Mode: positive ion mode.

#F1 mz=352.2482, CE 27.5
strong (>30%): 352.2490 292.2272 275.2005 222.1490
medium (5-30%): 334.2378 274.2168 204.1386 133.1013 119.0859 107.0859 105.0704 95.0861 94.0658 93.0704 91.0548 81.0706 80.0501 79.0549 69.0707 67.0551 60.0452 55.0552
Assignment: Fragment formulas: 292.2272 C18H30NO2+, 275.2005 C18H27O2+, 222.1490 C13H20NO2+. Composition C20H34NO4+; not identified further.

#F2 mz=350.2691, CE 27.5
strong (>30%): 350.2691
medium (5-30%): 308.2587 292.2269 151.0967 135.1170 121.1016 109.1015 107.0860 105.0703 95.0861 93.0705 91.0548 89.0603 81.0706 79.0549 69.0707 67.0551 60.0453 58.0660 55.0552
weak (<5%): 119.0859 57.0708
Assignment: Composition C21H36NO3+; not identified further.

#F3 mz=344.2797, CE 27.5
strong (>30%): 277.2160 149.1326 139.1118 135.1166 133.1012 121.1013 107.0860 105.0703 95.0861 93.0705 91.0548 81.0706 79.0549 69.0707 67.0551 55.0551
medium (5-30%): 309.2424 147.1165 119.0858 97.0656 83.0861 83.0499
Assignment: Main product ions: 95.0861 C7H11+, 93.0705 C7H9+, 81.0706 C6H9+, 67.0551 C5H7+. Likely formula C19H34O4 ([M+NH4]+, ion C19H38NO4+). Class: Fatty Acyls.

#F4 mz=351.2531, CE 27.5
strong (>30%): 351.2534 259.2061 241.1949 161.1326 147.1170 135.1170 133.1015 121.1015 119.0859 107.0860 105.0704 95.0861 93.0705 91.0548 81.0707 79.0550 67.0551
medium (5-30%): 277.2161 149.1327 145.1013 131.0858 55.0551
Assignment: Fragment formulas: 259.2061 C18H27O+, 107.0860 C8H11+, 105.0704 C8H9+, 93.0705 C7H9+, 81.0707 C6H9+, 79.0550 C6H7+. Composition C21H35O4+; not identified further.

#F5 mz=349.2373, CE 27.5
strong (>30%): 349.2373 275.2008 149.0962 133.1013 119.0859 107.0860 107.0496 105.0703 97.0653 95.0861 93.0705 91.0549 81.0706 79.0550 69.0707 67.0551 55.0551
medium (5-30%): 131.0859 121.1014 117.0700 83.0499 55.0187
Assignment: Composition C21H33O4+; not identified further.
Ranked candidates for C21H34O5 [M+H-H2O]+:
- CCC=CCC1C(=O)C=CC1CCCCCCCC(=O)OCC(O)CO: 0.38
- something else: 0.62

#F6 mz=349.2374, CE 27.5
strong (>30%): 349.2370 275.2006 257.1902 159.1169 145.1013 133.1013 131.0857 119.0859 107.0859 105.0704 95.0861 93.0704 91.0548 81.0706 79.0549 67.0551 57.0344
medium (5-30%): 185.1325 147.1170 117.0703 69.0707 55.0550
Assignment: Main product ions: 275.2006 C18H27O2+, 159.1169 C12H15+, 119.0859 C9H11+, 105.0704 C8H9+, 93.0704 C7H9+, 91.0548 C7H7+. Composition C21H33O4+; not identified further.

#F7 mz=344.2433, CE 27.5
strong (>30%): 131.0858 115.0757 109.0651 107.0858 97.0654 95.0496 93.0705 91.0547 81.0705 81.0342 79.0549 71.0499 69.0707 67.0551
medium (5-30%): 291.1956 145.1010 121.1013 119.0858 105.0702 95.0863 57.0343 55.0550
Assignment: Peaks explained: 97.0654 C6H9O+, 69.0707 C5H9+. Likely formula C18H30O5 ([M+NH4]+, ion C18H34NO5+).

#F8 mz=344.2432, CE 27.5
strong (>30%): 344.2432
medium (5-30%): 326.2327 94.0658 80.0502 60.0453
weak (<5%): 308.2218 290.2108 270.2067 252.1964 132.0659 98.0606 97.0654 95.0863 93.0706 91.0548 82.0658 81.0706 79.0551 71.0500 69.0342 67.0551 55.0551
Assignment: Peaks explained: 326.2327 C18H32NO4+, 80.0502 C5H6N+, 60.0453 C2H6NO+. Likely formula C18H33NO5 ([M+H]+, ion C18H34NO5+).
Ranked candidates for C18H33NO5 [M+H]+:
- O=C(CCCCO)CCCCC=CCCC1NC(CO)C(O)C1O: 0.11
- something else: 0.89

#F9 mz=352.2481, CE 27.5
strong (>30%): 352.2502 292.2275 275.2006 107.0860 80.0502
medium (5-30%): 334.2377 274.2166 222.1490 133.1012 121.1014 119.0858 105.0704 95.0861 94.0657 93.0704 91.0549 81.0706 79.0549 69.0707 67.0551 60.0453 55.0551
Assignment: Assigned ions: 292.2275 C18H30NO2+, 275.2006 C18H27O2+. Composition C20H34NO4+; not identified further.

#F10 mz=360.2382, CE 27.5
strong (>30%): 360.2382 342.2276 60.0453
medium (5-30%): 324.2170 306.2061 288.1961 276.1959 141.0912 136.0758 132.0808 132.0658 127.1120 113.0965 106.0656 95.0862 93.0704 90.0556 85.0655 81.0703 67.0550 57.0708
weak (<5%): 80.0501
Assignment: Fragments: 342.2276 C18H32NO5+, 60.0453 C2H6NO+. Likely formula C18H33NO6 ([M+H]+, ion C18H34NO6+).

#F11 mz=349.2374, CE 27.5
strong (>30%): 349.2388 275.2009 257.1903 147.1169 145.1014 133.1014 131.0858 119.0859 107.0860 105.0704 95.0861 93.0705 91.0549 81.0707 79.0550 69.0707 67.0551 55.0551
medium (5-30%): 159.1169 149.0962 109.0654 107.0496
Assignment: Fragment formulas: 81.0707 C6H9+, 79.0550 C6H7+. Composition C21H33O4+; not identified further.
Ranked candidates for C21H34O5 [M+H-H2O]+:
- CCC=CCC1C(=O)C=CC1CCCCCCCC(=O)OCC(O)CO: 0.38
- something else: 0.62

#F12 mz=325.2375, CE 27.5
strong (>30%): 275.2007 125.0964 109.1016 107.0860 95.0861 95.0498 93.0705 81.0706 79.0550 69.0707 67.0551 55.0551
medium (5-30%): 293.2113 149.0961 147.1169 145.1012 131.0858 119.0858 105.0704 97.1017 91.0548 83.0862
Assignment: Peaks explained: 275.2007 C18H27O2+, 67.0551 C5H7+. Composition C19H33O4+; not identified further.

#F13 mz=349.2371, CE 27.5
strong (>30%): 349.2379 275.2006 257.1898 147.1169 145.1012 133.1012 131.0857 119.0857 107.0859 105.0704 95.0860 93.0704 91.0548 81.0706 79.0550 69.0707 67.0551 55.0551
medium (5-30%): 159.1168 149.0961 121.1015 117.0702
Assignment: Main product ions: 275.2006 C18H27O2+, 145.1012 C11H13+, 107.0859 C8H11+, 105.0704 C8H9+, 81.0706 C6H9+, 79.0550 C6H7+. Composition C21H33O4+; not identified further.
Ranked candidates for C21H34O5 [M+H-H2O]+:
- CCC=CCC1C(=O)C=CC1CCCCCCCC(=O)OCC(O)CO: 0.38
- something else: 0.62

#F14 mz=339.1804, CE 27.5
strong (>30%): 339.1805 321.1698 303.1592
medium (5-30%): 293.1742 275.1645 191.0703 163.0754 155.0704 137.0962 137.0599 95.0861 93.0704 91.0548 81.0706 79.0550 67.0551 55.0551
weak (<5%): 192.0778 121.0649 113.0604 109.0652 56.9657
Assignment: Likely formula C18H26O6 ([M+H]+, ion C18H27O6+).

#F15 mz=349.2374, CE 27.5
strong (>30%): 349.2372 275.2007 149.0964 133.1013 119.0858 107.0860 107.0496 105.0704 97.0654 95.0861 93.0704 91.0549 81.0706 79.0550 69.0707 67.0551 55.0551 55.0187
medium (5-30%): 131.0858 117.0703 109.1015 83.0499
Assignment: Fragments: 275.2007 C18H27O2+, 93.0704 C7H9+, 79.0550 C6H7+. Composition C21H33O4+; not identified further.
Ranked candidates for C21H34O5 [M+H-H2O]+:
- CCC=CCC1C(=O)C=CC1CCCCCCCC(=O)OCC(O)CO: 0.38
- something else: 0.62

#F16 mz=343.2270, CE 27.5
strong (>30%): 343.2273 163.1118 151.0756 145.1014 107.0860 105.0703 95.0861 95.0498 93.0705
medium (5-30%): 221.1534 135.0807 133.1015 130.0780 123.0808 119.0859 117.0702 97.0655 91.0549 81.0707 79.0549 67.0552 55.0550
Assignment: Main product ions: 145.1014 C11H13+, 105.0703 C8H9+. Composition C22H31O3+; not identified further.

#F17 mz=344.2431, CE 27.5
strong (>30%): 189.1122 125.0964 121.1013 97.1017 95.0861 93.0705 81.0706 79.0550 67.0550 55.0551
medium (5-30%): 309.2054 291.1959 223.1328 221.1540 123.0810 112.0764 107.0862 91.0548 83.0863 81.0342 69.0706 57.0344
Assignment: Peaks explained: 189.1122 C9H17O4+, 125.0964 C8H13O+, 97.1017 C7H13+, 93.0705 C7H9+, 79.0550 C6H7+, 55.0551 C4H7+. Likely formula C18H30O5 ([M+NH4]+, ion C18H34NO5+).

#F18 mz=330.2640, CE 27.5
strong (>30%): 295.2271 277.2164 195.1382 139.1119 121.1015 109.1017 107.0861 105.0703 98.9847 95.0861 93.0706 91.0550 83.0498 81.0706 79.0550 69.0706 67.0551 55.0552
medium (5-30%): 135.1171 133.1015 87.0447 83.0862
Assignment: Fragments: 277.2164 C18H29O2+, 93.0706 C7H9+, 81.0706 C6H9+, 67.0551 C5H7+. Likely formula C18H32O4 ([M+NH4]+, ion C18H36NO4+).

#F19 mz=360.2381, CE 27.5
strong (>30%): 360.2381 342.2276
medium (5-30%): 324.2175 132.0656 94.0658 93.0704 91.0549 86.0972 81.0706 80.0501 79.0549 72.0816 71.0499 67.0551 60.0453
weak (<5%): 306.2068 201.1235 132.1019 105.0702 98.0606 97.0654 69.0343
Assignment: Fragments: 342.2276 C18H32NO5+, 324.2175 C18H30NO4+, 60.0453 C2H6NO+. Likely formula C18H33NO6 ([M+H]+, ion C18H34NO6+).

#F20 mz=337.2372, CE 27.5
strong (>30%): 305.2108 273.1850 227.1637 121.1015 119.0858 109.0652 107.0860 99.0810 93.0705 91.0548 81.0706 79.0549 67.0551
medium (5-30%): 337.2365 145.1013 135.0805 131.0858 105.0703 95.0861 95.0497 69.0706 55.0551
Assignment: Fragment formulas: 99.0810 C6H11O+, 81.0706 C6H9+. Composition C20H33O4+; not identified further.

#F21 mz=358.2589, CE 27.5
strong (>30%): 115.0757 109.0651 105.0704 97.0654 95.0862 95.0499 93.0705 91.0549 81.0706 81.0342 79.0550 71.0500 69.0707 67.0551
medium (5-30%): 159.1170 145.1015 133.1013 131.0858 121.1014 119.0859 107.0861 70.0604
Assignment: Peaks explained: 97.0654 C6H9O+, 69.0707 C5H9+. Likely formula C19H32O5 ([M+NH4]+, ion C19H36NO5+).

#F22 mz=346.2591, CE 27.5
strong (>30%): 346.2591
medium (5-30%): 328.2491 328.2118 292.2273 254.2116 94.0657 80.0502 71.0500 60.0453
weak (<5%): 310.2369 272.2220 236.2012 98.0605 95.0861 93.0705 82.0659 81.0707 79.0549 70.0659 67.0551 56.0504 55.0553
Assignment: Fragments: 328.2491 C18H34NO4+, 60.0453 C2H6NO+. Likely formula C18H35NO5 ([M+H]+, ion C18H36NO5+).

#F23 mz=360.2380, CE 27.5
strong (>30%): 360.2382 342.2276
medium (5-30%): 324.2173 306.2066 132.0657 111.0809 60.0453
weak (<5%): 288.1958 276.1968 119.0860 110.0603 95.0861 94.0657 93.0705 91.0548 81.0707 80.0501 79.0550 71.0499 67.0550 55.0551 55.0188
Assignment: Main product ions: 342.2276 C18H32NO5+, 132.0657 C5H10NO3+, 60.0453 C2H6NO+. Likely formula C18H33NO6 ([M+H]+, ion C18H34NO6+).

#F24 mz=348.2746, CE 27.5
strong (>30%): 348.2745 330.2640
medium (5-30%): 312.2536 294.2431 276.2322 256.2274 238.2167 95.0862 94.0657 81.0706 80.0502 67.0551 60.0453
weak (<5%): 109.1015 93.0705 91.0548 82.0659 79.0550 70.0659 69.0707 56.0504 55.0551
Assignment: Assigned ions: 330.2640 C18H36NO4+, 94.0657 C6H8N+, 80.0502 C5H6N+, 60.0453 C2H6NO+. Likely formula C18H37NO5 ([M+H]+, ion C18H38NO5+).

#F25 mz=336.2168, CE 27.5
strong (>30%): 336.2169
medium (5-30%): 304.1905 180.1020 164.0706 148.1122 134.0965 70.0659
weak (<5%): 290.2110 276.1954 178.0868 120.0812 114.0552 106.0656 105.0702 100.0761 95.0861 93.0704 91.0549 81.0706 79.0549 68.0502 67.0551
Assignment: Composition C19H30NO4+; not identified further.

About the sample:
Source given for the study: Broussonetia papyrifera
Acquired on: Q Exactive
Study: Reference metabolome of Broussonetia papyrifera, several tissues, redundant spectra removed
